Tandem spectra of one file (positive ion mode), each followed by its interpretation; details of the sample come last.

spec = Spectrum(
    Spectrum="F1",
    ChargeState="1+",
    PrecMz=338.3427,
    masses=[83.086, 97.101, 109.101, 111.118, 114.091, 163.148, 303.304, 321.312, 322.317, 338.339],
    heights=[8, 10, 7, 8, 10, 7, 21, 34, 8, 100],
    ann=["C6H11+", "C7H13+", "C8H13+", "C8H15+", "C6H12NO+", "C12H19+", "C22H39+ (H2O + NH3 lost)", "C22H41O+ (NH3 lost)", "", "C22H44NO+ precursor"]
)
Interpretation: The ion is C22H44NO+. Confidence 1.00. Eluted at 774 s.

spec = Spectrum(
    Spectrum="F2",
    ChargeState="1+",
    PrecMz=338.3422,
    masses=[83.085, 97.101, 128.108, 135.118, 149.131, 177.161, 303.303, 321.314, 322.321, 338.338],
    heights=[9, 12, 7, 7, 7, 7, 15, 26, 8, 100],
    ann=["C6H11+", "C7H13+", "C7H14NO+", "", "C11H17+", "C13H21+", "C22H39+ (H2O + NH3 lost)", "C22H41O+ (NH3 lost)", "", "C22H44NO+ precursor"]
)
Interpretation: The ion is C22H44NO+. Confidence 1.00. Eluted at 775 s.

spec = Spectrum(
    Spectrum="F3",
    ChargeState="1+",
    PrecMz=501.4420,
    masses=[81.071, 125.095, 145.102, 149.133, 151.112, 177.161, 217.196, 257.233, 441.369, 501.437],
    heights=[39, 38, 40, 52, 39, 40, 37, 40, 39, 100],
    ann=["C6H9+", "C8H13O+", "C11H13+", "C11H17+", "C10H15O+", "C13H21+", "C16H25+", "", "C30H49O2+ (C2H8N2 lost)", "C32H57N2O2+ precursor"]
)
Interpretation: The ion is C32H57N2O2+. This ion alone may not settle the call. Confidence 0.95. Eluted at 777 s.

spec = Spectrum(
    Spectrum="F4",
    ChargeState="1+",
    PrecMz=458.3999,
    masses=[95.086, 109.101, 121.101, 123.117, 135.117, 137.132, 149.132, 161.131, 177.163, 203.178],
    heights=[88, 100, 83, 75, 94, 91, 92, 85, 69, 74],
    ann=["C7H11+", "C8H13+", "C9H13+", "C9H15+", "C10H15+", "C10H17+", "C11H17+", "C12H17+", "C13H21+", "C15H23+"]
)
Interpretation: C30H52NO2+; most likely C30H48O2 as [M+NH4]+. No structure assigned. Confidence 0.89. Eluted at 780 s.

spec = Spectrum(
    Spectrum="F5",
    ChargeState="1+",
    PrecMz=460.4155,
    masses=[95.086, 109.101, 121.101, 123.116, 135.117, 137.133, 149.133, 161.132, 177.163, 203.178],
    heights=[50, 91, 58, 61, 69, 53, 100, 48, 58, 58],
    ann=["C7H11+", "C8H13+", "C9H13+", "C9H15+", "C10H15+", "C10H17+", "C11H17+", "C12H17+", "C13H21+", "C15H23+"]
)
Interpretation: C30H54NO2+; most likely C30H50O2 as [M+NH4]+. No structure assigned. Class: Prenol lipids. Confidence 0.93. Eluted at 780 s.
Candidates for C30H50O2 [M+NH4]+, with the chance of each: diepoxysqualene, CC(=CCCC=C(C)CCC=C(C)CCC1OC1(C)C)CCC=C(C)CCC1OC1(C)C (10%) | something else (90%)

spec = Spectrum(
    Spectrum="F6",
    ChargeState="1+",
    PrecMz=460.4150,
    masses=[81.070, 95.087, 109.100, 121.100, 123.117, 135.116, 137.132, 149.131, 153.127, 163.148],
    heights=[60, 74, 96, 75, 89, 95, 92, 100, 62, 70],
    ann=["C6H9+", "C7H11+", "C8H13+", "C9H13+", "C9H15+", "C10H15+", "C10H17+", "C11H17+", "C10H17O+", "C12H19+"]
)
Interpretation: The ion is C30H54NO2+. Confidence 1.00. Eluted at 782 s.

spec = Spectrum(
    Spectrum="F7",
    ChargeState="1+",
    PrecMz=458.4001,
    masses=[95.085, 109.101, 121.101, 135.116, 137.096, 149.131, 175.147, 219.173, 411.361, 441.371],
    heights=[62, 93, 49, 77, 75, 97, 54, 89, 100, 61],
    ann=["C7H11+", "C8H13+", "C9H13+", "C10H15+", "C9H13O+", "C11H17+", "C13H19+", "C15H23O+", "C29H47O+ (CH5NO lost)", "C30H49O2+ (NH3 lost)"]
)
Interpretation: The ion is C30H52NO2+. Confidence 1.00. Eluted at 786 s.

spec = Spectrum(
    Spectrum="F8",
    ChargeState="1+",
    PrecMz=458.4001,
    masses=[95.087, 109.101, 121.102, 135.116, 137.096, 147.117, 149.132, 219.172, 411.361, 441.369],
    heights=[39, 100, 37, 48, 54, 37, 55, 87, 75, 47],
    ann=["C7H11+", "C8H13+", "C9H13+", "C10H15+", "C9H13O+", "C11H15+", "C11H17+", "C15H23O+", "C29H47O+ (CH5NO lost)", "C30H49O2+ (NH3 lost)"]
)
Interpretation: The ion is C30H52NO2+. Confidence 1.00. Eluted at 787 s.

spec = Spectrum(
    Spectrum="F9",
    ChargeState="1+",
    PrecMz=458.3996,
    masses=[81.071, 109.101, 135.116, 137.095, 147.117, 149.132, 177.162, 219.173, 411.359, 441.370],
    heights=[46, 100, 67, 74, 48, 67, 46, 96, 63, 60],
    ann=["C6H9+", "C8H13+", "C10H15+", "C9H13O+", "C11H15+", "C11H17+", "C13H21+", "C15H23O+", "C29H47O+ (CH5NO lost)", "C30H49O2+ (NH3 lost)"]
)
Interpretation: The ion is C30H52NO2+. Confidence 1.00. Eluted at 788 s.

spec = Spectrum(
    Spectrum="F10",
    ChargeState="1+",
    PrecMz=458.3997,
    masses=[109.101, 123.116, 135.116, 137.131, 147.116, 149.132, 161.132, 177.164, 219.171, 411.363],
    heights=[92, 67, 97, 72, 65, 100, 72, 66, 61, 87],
    ann=["C8H13+", "C9H15+", "C10H15+", "C10H17+", "C11H15+", "C11H17+", "C12H17+", "C13H21+", "C15H23O+", "C29H47O+ (CH5NO lost)"]
)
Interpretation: The ion is C30H52NO2+. Confidence 1.00. Eluted at 790 s.

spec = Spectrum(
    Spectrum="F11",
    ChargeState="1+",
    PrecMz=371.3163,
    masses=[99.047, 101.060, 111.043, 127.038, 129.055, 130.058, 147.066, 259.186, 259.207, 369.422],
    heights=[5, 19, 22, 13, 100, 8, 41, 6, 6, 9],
    ann=["", "C5H9O2+", "C6H7O2+", "", "C6H9O3+", "", "C6H11O4+", "", "", ""]
)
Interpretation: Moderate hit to Di(2-ethylhexyl) adipate, CCCCC(CC)COC(=O)CCCCC(=O)OCC(CC)CCCC; C22H42O4 as [M+H]+. The formula is firmer than the structure. Eluted at 796 s.

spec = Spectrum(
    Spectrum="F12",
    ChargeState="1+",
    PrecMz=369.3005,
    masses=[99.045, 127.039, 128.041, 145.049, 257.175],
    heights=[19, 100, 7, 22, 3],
    ann=["C5H7O2+", "C6H7O3+", "", "C6H9O4+", ""]
)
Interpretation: C22H41O4+; most likely C22H40O4 as [M+H]+. No structure assigned. Confidence 0.97. Eluted at 803 s.

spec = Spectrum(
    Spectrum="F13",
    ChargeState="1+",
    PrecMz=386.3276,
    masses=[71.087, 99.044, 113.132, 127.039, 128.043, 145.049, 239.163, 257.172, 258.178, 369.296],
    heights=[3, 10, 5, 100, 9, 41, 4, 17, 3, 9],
    ann=["", "C5H7O2+", "C8H17+", "C6H7O3+", "", "C6H9O4+", "", "C14H25O4+", "", "C22H41O4+ (NH3 lost)"]
)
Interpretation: C22H44NO4+; most likely C22H40O4 as [M+NH4]+. No structure assigned. Class: Fatty Acyls. Confidence 0.98. Eluted at 806 s.

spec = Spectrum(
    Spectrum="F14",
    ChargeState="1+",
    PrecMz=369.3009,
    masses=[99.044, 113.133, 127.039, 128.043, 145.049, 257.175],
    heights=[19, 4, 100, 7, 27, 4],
    ann=["C5H7O2+", "", "C6H7O3+", "", "C6H9O4+", ""]
)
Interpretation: C22H41O4+; most likely C22H40O4 as [M+H]+. No structure assigned. Class: Fatty Acyls. Confidence 0.97. Eluted at 806 s.

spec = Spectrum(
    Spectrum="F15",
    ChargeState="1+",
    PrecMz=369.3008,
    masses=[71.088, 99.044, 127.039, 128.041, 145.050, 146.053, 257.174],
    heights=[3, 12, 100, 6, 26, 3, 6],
    ann=["", "C5H7O2+", "C6H7O3+", "", "C6H9O4+", "", "C14H25O4+"]
)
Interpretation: C22H41O4+; most likely C22H40O4 as [M+H]+. No structure assigned. Confidence 0.97. Eluted at 807 s.

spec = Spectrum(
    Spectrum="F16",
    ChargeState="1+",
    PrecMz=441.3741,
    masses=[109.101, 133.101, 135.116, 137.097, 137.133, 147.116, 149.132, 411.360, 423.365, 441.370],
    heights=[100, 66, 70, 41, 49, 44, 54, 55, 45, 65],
    ann=["C8H13+", "C10H13+", "C10H15+", "C9H13O+", "C10H17+", "C11H15+", "C11H17+", "C29H47O+ (CH2O lost)", "C30H47O+ (H2O lost)", "C30H49O2+ precursor"]
)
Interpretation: The ion is C30H49O2+. Confidence 1.00. Eluted at 814 s.

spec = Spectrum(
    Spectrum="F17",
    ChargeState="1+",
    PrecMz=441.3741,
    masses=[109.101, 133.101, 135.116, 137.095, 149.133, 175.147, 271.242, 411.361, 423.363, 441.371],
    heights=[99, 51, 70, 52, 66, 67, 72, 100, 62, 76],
    ann=["C8H13+", "C10H13+", "C10H15+", "C9H13O+", "C11H17+", "C13H19+", "C20H31+", "C29H47O+ (CH2O lost)", "C30H47O+ (H2O lost)", "C30H49O2+ precursor"]
)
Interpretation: The ion is C30H49O2+. Confidence 1.00. Eluted at 814 s.

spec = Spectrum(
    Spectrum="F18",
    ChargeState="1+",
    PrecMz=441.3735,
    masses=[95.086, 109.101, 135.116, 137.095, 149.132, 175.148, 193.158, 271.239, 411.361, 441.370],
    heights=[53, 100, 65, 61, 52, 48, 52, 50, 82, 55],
    ann=["C7H11+", "C8H13+", "C10H15+", "C9H13O+", "C11H17+", "C13H19+", "C13H21O+", "C20H31+", "C29H47O+ (CH2O lost)", "C30H49O2+ precursor"]
)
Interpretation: The ion is C30H49O2+. Confidence 1.00. Eluted at 816 s.

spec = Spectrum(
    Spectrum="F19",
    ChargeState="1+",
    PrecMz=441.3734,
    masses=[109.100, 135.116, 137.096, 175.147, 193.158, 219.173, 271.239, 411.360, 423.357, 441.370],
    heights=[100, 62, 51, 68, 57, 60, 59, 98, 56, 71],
    ann=["C8H13+", "C10H15+", "C9H13O+", "C13H19+", "C13H21O+", "C15H23O+", "C20H31+", "C29H47O+ (CH2O lost)", "C30H47O+ (H2O lost)", "C30H49O2+ precursor"]
)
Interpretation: The ion is C30H49O2+. Confidence 1.00. Eluted at 817 s.

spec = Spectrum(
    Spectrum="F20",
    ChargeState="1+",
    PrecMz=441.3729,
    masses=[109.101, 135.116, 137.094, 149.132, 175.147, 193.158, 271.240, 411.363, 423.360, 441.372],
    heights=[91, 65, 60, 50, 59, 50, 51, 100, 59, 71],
    ann=["C8H13+", "C10H15+", "C9H13O+", "C11H17+", "C13H19+", "C13H21O+", "C20H31+", "C29H47O+ (CH2O lost)", "C30H47O+ (H2O lost)", "C30H49O2+ precursor"]
)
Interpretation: The ion is C30H49O2+. Confidence 1.00. Eluted at 817 s.

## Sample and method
Organism: Euphorbia peplus
MS platform: Maxis II q-TOF
Preparation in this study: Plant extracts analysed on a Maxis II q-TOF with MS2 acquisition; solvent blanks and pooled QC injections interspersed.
Dataset: Various plant parts
